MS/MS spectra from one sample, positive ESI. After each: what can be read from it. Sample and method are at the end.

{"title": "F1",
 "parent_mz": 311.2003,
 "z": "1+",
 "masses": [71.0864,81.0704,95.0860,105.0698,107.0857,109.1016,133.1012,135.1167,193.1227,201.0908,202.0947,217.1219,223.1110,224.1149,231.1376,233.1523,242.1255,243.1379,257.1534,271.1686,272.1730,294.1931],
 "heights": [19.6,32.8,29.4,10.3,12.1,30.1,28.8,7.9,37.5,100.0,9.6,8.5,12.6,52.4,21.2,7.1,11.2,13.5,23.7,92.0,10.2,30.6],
 "label": ["C5H11+","C6H9+","C7H11+","C8H9+","C8H11+","C8H13+","C10H13+","C10H15+","C12H17O2+","C13H13O2+","","C14H17O2+ (loss of C7H10)","C16H15O+ (loss of C5H12O)","","C15H19O2+ (loss of C6H8)","","","C16H19O2+ (loss of C5H8)","C17H21O2+ (loss of C4H6)","C18H23O2+ (loss of C3H4)","",""]}
-> Composition C21H27O2+; not identified further. (p = 0.93). Retention time: 0.3 min.

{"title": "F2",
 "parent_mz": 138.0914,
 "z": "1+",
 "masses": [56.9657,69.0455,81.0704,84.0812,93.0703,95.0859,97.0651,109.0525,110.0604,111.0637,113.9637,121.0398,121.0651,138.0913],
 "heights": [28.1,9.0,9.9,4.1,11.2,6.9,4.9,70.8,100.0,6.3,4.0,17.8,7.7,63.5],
 "label": ["","","C6H9+ (loss of C2H3NO)","C5H10N+ (loss of C3H2O)","C7H9+ (loss of CH3NO)","C7H11+ (loss of HNCO)","C6H9O+ (loss of C2H3N)","C6H7NO+•","C6H8NO+ (loss of C2H4)","","","","C8H9O+ (loss of NH3)","C8H12NO+ precursor"]}
-> Ion C8H12NO+, likely [M+H]+ of C8H11NO; structure open. (p = 0.93). Retention time: 0.6 min.
Candidates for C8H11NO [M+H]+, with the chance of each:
4-(ethylamino)phenol, CCNc1ccc(O)cc1 (0.10)
other (0.90)

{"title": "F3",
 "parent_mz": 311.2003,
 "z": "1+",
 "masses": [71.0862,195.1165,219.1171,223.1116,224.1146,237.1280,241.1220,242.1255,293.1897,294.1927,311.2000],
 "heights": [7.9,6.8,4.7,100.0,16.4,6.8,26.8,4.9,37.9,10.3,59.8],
 "label": ["C5H11+","C15H15+","","C16H15O+ (loss of C5H12O)","","C17H17O+ (loss of C4H10O)","C16H17O2+ (loss of C5H10)","","C21H25O+ (loss of H2O)","","C21H27O2+ precursor"]}
-> Composition C21H27O2+; not identified further. Class: Benzopyrans. (p = 1.00). Retention time: 0.9 min.

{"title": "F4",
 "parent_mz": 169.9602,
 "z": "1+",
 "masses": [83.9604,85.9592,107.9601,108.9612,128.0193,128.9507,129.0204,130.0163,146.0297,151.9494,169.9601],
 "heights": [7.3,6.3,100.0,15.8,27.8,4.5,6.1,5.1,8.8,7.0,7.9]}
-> Unknown. Retention time: 0.9 min.

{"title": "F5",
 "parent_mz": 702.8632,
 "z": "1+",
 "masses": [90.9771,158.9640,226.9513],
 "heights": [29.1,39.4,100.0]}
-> Not annotated. Retention time: 1.0 min.

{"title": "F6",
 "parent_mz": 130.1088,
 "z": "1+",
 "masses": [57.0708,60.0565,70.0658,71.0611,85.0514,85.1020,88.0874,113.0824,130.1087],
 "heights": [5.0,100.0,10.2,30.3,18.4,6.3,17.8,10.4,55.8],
 "label": ["","","","C3H7N2+ (loss of CH5N3)","","","C3H10N3+ (loss of CH2N2)","C4H9N4+ (loss of NH3)","C4H12N5+ precursor"]}
-> Ion C4H12N5+, likely [M+H]+ of C4H11N5; structure open. Class: Organonitrogen compounds. (p = 0.98). Retention time: 1.0 min.

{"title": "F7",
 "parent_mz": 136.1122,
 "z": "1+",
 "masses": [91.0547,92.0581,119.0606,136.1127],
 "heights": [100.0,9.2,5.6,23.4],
 "label": ["C7H7+ (loss of C2H7N)","","","C9H14N+ precursor"]}
-> Composition C9H14N+; not identified further. Class: Benzene and substituted derivatives. (p = 1.00). Retention time: 1.1 min.

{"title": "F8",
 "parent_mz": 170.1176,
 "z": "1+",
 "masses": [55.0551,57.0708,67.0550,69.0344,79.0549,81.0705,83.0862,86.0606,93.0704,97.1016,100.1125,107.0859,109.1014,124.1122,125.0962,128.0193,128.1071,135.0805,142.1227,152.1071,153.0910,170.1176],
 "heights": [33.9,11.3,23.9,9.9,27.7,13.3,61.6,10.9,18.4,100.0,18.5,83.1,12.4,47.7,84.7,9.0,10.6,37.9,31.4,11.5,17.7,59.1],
 "label": ["C4H7+","","C5H7+","C4H5O+","C6H7+ (loss of C3H9NO2)","C6H9+ (loss of C3H7NO2)","C6H11+ (loss of C3H5NO2)","","C7H9+ (loss of C2H7NO2)","C7H13+ (loss of C2H3NO2)","C6H14N+ (loss of C3H2O2)","C8H11+ (loss of CH5NO2)","","C8H14N+ (loss of CH2O2)","C8H13O+ (loss of CH3NO)","","","C9H11O+ (loss of H2O + NH3)","","C9H14NO+ (loss of H2O)","C9H13O2+ (loss of NH3)","C9H16NO2+ precursor"]}
-> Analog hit: Azelaic acid | O=C(O)CCCCCCCC(=O)O | [M+H-H2O]+ | delta -0.9840 | +HN -O. Ion formula C9H16NO2+. The link is tentative. Retention time: 1.1 min.

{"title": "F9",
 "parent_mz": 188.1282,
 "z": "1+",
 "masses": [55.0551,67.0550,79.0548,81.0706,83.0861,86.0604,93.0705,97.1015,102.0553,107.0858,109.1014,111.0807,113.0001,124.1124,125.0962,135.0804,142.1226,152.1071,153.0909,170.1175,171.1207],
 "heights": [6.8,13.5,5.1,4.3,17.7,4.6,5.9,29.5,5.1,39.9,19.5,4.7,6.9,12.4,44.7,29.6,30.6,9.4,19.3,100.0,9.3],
 "label": ["C4H7+","C5H7+","C6H7+","C6H9+","C6H11+","","C7H9+ (loss of C2H9NO3)","C7H13+ (loss of C2H5NO3)","","C8H11+ (loss of CH7NO3)","C8H13+ (loss of CH5NO3)","","","C8H14N+ (loss of CH2O2 + H2O)","C8H13O+ (loss of CH5NO2)","C9H11O+ (loss of 2 H2O + NH3)","C8H16NO+ (loss of CH2O2)","C9H14NO+ (loss of 2 H2O)","C9H13O2+ (loss of H2O + NH3)","C9H16NO2+ (loss of H2O)",""]}
-> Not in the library, but it fragments like Azelaic acid (O=C(O)CCCCCCCC(=O)O) offset by -0.9840 = +HN -O. So [M+H]+ of C9H17NO3. The link is tentative. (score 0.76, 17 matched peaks). Retention time: 1.1 min.

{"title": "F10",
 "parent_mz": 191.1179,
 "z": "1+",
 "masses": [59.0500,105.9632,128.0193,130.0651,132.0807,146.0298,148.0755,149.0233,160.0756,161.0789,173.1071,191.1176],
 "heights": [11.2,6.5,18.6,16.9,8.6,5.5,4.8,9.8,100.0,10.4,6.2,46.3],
 "label": ["C3H7O+","","","C9H8N+ (loss of C2H7NO)","C9H10N+ (loss of C2H5NO)","","C9H10NO+ (loss of C2H5N)","","C10H10NO+ (loss of CH5N)","","C11H13N2+ (loss of H2O)","C11H15N2O+ precursor"]}
-> Ion C11H15N2O+, likely [M+H]+ of C11H14N2O; structure open. Class: Indoles and derivatives. (p = 0.95). Retention time: 1.4 min.
Candidates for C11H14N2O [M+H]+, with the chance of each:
alline, CN1CCC2(O)c3ccccc3NC12 (0.38)
N-Methylserotonin, CNCCc1c[nH]c2ccc(O)cc12 (0.08)
Cytisine, O=c1cccc2n1CC1CNCC2C1 (0.07)
Norpsilocin, CNCCc1c[nH]c2cccc(O)c12 (0.03)
other (0.44)

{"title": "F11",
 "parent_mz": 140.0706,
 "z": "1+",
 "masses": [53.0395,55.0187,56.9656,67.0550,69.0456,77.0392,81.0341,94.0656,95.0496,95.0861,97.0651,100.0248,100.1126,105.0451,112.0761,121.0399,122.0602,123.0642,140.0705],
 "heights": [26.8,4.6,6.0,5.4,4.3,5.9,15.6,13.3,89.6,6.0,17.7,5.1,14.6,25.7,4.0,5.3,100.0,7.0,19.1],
 "label": ["C4H5+ (loss of C3H5NO2)","C3H3O+ (loss of C4H7NO)","","C5H7+ (loss of C2H3NO2)","","C6H5+ (loss of CH5NO2)","C5H5O+ (loss of C2H5NO)","C6H8N+ (loss of CH2O2)","C6H7O+ (loss of CH3NO)","","C6H9O+ (loss of HNCO)","","","","C6H10NO+ (loss of CO)","","C7H8NO+ (loss of H2O)","","C7H10NO2+ precursor"]}
-> Ion C7H10NO2+, likely [M+H]+ of C7H9NO2; structure open. (p = 0.94). Retention time: 1.4 min.
Candidates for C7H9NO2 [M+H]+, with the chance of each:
4-[amino(hydroxy)methyl]phenol, NC(O)c1ccc(O)cc1 (0.14)
other (0.86)

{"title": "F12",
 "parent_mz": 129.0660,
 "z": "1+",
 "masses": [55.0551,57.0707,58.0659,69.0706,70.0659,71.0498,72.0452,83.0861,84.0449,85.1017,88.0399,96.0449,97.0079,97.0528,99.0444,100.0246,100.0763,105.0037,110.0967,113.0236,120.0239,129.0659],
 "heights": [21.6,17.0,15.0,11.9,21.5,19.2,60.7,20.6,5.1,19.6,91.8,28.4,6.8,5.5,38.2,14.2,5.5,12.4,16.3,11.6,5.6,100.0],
 "label": ["C4H7+ (loss of CH2N2O2)","C4H9+ (loss of CN2O2)","C3H8N+ (loss of C2HNO2)","","C4H8N+ (loss of CHNO2)","C4H7O+ (loss of CH2N2O)","C3H6NO+ (loss of C2H3NO)","","C4H6NO+ (loss of CH3NO)","","C3H6NO2+ (loss of C2H3N)","","","","","","","","","","","C5H9N2O2+ precursor"]}
-> Composition C5H9N2O2+; not identified further. (p = 0.96). Retention time: 1.5 min.

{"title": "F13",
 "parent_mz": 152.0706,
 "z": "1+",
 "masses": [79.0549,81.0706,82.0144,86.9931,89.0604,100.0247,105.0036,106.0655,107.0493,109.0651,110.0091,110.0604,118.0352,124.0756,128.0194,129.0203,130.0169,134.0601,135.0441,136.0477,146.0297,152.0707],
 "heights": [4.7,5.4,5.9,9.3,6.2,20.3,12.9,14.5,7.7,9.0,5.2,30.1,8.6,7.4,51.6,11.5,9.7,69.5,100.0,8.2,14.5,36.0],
 "label": ["C6H7+ (loss of C2H3NO2)","C6H9+ (loss of C2HNO2)","","","","","","C7H8N+ (loss of CH2O2)","C7H7O+ (loss of CH3NO)","C7H9O+ (loss of HNCO)","","C6H8NO+ (loss of C2H2O)","","C7H10NO+ (loss of CO)","","","","C8H8NO+ (loss of H2O)","C8H7O2+ (loss of NH3)","","","C8H10NO2+ precursor"]}
-> Composition C8H10NO2+; not identified further. (p = 0.99). Retention time: 1.5 min.

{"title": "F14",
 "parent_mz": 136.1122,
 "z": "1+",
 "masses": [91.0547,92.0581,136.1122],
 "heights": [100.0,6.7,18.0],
 "label": ["C7H7+ (loss of C2H7N)","","C9H14N+ precursor"]}
-> Composition C9H14N+; not identified further. Class: Benzene and substituted derivatives. (p = 1.00). Retention time: 1.5 min.

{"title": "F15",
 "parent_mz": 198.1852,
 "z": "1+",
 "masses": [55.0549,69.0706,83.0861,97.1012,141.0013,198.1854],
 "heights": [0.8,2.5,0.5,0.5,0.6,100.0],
 "label": ["C4H7+","C5H9+","C6H11+","C7H13+","","C12H24NO+ precursor"]}
-> Composition C12H24NO+; not identified further. (p = 1.00). Retention time: 1.5 min.

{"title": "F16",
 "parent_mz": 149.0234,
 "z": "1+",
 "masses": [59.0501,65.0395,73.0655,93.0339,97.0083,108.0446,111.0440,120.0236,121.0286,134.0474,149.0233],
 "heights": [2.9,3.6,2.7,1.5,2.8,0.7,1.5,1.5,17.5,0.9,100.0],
 "label": ["","C5H5+ (loss of C3O3)","","C6H5O+ (loss of C2O2)","","","","","C7H5O2+ (loss of CO)","","C8H5O3+ precursor"]}
-> Composition C8H5O3+; not identified further. Possibly formed in the source. (p = 1.00). Retention time: 1.5 min.

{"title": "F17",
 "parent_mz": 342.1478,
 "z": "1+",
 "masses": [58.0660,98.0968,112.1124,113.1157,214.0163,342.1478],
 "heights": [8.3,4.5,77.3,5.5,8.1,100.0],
 "label": ["C3H8N+","C6H12N+","C7H14N+","","C8H8NO4S+","C15H24N3O4S+ precursor"]}
-> [M+H]+ of Sulpiride (C15H23N3O4S); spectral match. c1(C(O)=NCC2CCCN2CC)cc(S(N)(=O)=O)ccc1OC. (Benzenoids / Benzene and substituted derivatives). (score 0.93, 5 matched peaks). Retention time: 1.5 min.

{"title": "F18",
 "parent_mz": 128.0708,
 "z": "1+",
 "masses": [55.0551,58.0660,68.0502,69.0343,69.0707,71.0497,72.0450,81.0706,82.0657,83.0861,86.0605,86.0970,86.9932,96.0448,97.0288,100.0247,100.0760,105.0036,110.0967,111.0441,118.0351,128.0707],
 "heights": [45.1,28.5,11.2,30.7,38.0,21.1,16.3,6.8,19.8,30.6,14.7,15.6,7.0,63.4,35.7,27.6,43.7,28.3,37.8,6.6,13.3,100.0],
 "label": ["C4H7+ (loss of C2H3NO2)","C3H8N+ (loss of C3H2O2)","C4H6N+ (loss of C2H4O2)","C4H5O+ (loss of C2H5NO)","C5H9+ (loss of CHNO2)","C4H7O+ (loss of C2H3NO)","C3H6NO+ (loss of C3H4O)","","C5H8N+ (loss of CH2O2)","","C4H8NO+ (loss of C2H2O)","","","C5H6NO+ (loss of CH4O)","C5H5O2+ (loss of CH5N)","","C5H10NO+ (loss of CO)","","","C6H7O2+ (loss of NH3)","","C6H10NO2+ precursor"]}
-> Composition C6H10NO2+; not identified further. (p = 0.93). Retention time: 1.6 min.

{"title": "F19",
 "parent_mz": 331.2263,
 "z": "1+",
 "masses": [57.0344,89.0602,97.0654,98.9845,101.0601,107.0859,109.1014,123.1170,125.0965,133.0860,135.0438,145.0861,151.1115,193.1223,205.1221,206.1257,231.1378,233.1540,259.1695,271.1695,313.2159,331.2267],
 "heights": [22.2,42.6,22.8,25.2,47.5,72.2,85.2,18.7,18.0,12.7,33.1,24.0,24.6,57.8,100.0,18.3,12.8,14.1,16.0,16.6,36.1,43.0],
 "label": ["C3H5O+","","C6H9O+","","C5H9O2+","C8H11+","C8H13+","C9H15+","C8H13O+","","C8H7O2+","C7H13O3+","C10H15O+","C12H17O2+","C13H17O2+","","C15H19O2+","C15H21O2+ (loss of C6H10O)","C17H23O2+ (loss of C4H8O)","C18H23O2+ (loss of C3H8O)","C21H29O2+ (loss of H2O)","C21H31O3+ precursor"]}
-> Ion C21H31O3+, likely [M+H]+ of C21H30O3; structure open. (p = 0.91). Retention time: 1.7 min.

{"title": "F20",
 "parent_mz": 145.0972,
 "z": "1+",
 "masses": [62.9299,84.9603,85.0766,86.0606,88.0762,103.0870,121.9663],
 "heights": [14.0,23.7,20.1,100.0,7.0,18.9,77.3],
 "label": ["","","C4H9N2+ (loss of C2H4O2)","C4H8NO+ (loss of C2H5NO)","C4H10NO+ (loss of C2H3NO)","C4H11N2O+ (loss of C2H2O)",""]}
-> Composition C6H13N2O2+; not identified further. Class: Carboxylic acids and derivatives. Possibly formed in the source. (p = 1.00). Retention time: 1.7 min.

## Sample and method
Organism listed for the study: Water
Material: river water passive sampler extract
Method: in-house method, reversed-phase LC-HRMS
Tags: Network
